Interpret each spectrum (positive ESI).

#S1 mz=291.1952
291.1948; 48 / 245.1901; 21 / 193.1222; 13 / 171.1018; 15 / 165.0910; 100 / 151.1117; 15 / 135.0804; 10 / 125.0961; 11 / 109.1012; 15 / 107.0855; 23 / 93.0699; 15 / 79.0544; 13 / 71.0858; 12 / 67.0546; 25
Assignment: Composition C18H27O3+; not identified further. (p = 1.00). Retention 6.2 min.
Assigned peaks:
  291.1948 = precursor
  245.1901 = C17H25O+ loss of CH2O2
  193.1222 = C12H17O2+ loss of C6H10O
  171.1018 = C9H15O3+ loss of C9H12
  165.0910 = C10H13O2+ loss of C8H14O
  151.1117 = C10H15O+ loss of C8H12O2
  135.0804 = C9H11O+ loss of C9H16O2
  125.0961 = C8H13O+ loss of C10H14O2
  109.1012 = C8H13+ loss of C10H14O3
  107.0855 = C8H11+ loss of C10H16O3
  93.0699 = C7H9+ loss of C11H18O3
  79.0544 = C6H7+
  71.0858 = C5H11+
  67.0546 = C5H7+

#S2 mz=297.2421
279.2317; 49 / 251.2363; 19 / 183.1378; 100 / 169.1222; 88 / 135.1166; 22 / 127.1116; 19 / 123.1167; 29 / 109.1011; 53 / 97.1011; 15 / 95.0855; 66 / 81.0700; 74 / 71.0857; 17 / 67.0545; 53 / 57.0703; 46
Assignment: Composition C18H33O3+; not identified further. (p = 1.00). Retention 6.9 min.
Assigned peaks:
  279.2317 = C18H31O2+ loss of H2O
  251.2363 = C17H31O+ loss of CH2O2
  183.1378 = C11H19O2+ loss of C7H14O
  169.1222 = C10H17O2+ loss of C8H16O
  135.1166 = C10H15+ loss of C8H18O3
  127.1116 = C8H15O+ loss of C10H18O2
  123.1167 = C9H15+ loss of C9H18O3
  109.1011 = C8H13+ loss of C10H20O3
  97.1011 = C7H13+
  95.0855 = C7H11+
  81.0700 = C6H9+
  71.0857 = C5H11+
  67.0545 = C5H7+
  57.0703 = C4H9+

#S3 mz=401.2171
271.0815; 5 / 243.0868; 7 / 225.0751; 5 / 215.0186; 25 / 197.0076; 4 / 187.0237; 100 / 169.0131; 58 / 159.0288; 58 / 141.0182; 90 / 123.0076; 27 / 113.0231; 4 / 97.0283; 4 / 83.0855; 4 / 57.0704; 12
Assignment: Likely formula C20H32O8 ([M+H]+, ion C20H33O8+). (p = 0.98). Retention 7.5 min.
Assigned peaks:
  271.0815 = C12H15O7+ loss of C8H18O
  243.0868 = C11H15O6+ loss of C9H18O2
  225.0751 = C11H13O5+ loss of C9H20O3
  215.0186 = C8H7O7+ loss of C12H26O
  187.0237 = C7H7O6+
  169.0131 = C7H5O5+
  159.0288 = C6H7O5+
  141.0182 = C6H5O4+
  97.0283 = C5H5O2+
  57.0704 = C4H9+

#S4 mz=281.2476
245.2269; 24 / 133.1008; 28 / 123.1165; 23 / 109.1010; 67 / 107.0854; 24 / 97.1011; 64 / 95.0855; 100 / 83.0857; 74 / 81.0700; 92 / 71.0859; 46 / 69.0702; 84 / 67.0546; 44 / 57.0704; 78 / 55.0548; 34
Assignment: Composition C18H33O2+; not identified further. (p = 1.00). Retention 7.9 min.
Assigned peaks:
  245.2269 = C18H29+ loss of 2 H2O
  133.1008 = C10H13+ loss of C8H20O2
  123.1165 = C9H15+ loss of C9H18O2
  109.1010 = C8H13+ loss of C10H20O2
  107.0854 = C8H11+ loss of C10H22O2
  97.1011 = C7H13+ loss of C11H20O2
  95.0855 = C7H11+ loss of C11H22O2
  83.0857 = C6H11+ loss of C12H22O2
  81.0700 = C6H9+
  71.0859 = C5H11+
  69.0702 = C5H9+
  67.0546 = C5H7+
  57.0704 = C4H9+
  55.0548 = C4H7+
Candidates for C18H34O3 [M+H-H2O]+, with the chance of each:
  10-Oxooctadecanoic acid, CCCCCCCCC(=O)CCCCCCCCC(=O)O 0.30
  FA 18:1+1O, CCCCCCCCC1OC1CCCCCCCC(=O)O 0.03
  none of these 0.67

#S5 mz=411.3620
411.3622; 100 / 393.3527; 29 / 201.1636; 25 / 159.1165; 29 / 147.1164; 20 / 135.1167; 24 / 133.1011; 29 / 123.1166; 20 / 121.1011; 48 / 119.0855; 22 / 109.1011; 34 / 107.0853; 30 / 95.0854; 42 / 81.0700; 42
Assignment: Composition C29H47O+; not identified further. (p = 0.99). Retention 8.3 min.
Assigned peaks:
  411.3622 = precursor
  393.3527 = C29H45+ loss of H2O
  201.1636 = C15H21+
  159.1165 = C12H15+
  147.1164 = C11H15+
  135.1167 = C10H15+
  133.1011 = C10H13+
  123.1166 = C9H15+
  121.1011 = C9H13+
  119.0855 = C9H11+
  109.1011 = C8H13+
  107.0853 = C8H11+
  95.0854 = C7H11+
  81.0700 = C6H9+
Candidates, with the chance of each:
  CCC(O)(C=CC(C)C1CCC2C3CC=C4CC(O)CCC4(C)C3CCC12C)C(C)C as [M+H-H2O]+ 0.07
  22-Dehydroclerosterol, C=C(C)C(C=CC(C)C1CCC2C3CC=C4CC(O)CCC4(C)C3CCC12C)CC as [M+H]+ 0.05
  CCC(C=CC(C)C1CCC2C3CC=C4CC(O)CC(O)C4(C)C3CCC12C)C(C)C as [M+H-H2O]+ 0.05
  none of these 0.83

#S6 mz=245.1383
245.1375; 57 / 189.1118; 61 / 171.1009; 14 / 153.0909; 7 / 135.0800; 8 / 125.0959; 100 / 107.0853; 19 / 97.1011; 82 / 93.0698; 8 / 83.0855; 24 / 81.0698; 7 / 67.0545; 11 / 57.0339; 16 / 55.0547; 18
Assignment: Composition C12H21O5+; not identified further. (p = 1.00). Retention 8.5 min.
Assigned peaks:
  245.1375 = precursor
  189.1118 = C9H17O4+ loss of C3H4O
  171.1009 = C9H15O3+ loss of C3H6O2
  153.0909 = C9H13O2+ loss of C3H8O3
  135.0800 = C9H11O+ loss of C3H10O4
  125.0959 = C8H13O+ loss of C4H8O4
  107.0853 = C8H11+ loss of C4H10O5
  97.1011 = C7H13+ loss of C5H8O5
  93.0698 = C7H9+ loss of C5H12O5
  83.0855 = C6H11+ loss of C6H10O5
  81.0698 = C6H9+ loss of C6H12O5
  67.0545 = C5H7+ loss of C7H14O5
  57.0339 = C3H5O+ loss of C9H16O4
  55.0547 = C4H7+ loss of C8H14O5

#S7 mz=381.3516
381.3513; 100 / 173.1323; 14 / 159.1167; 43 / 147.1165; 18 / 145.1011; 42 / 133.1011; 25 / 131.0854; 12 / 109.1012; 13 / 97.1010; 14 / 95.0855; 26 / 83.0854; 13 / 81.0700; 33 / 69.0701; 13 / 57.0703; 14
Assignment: Composition C28H45+; not identified further. (p = 0.97). Retention 8.9 min.
Assigned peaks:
  381.3513 = precursor
  173.1323 = C13H17+
  159.1167 = C12H15+
  147.1165 = C11H15+
  145.1011 = C11H13+
  133.1011 = C10H13+
  131.0854 = C10H11+
  109.1012 = C8H13+
  97.1010 = C7H13+
  95.0855 = C7H11+
  83.0854 = C6H11+
  81.0700 = C6H9+
  69.0701 = C5H9+
  57.0703 = C4H9+

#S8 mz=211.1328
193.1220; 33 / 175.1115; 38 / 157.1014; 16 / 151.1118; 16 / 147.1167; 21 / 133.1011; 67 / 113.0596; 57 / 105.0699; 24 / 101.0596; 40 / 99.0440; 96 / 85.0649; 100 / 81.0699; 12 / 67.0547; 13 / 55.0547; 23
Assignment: Composition C12H19O3+; not identified further. (p = 1.00). Retention 9.5 min.
Assigned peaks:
  193.1220 = C12H17O2+ loss of H2O
  175.1115 = C12H15O+ loss of 2 H2O
  157.1014 = C12H13+ loss of 3 H2O
  151.1118 = C10H15O+ loss of C2H4O2
  147.1167 = C11H15+ loss of CH2O2 + H2O
  133.1011 = C10H13+ loss of C2H6O3
  113.0596 = C6H9O2+ loss of C6H10O
  105.0699 = C8H9+ loss of C4H10O3
  101.0596 = C5H9O2+ loss of C7H10O
  99.0440 = C5H7O2+ loss of C7H12O
  85.0649 = C5H9O+ loss of C7H10O2
  81.0699 = C6H9+ loss of C6H10O3
  67.0547 = C5H7+ loss of C7H12O3
  55.0547 = C4H7+ loss of C8H12O3

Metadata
MS platform: Q Exactive
Run type: blank
Method: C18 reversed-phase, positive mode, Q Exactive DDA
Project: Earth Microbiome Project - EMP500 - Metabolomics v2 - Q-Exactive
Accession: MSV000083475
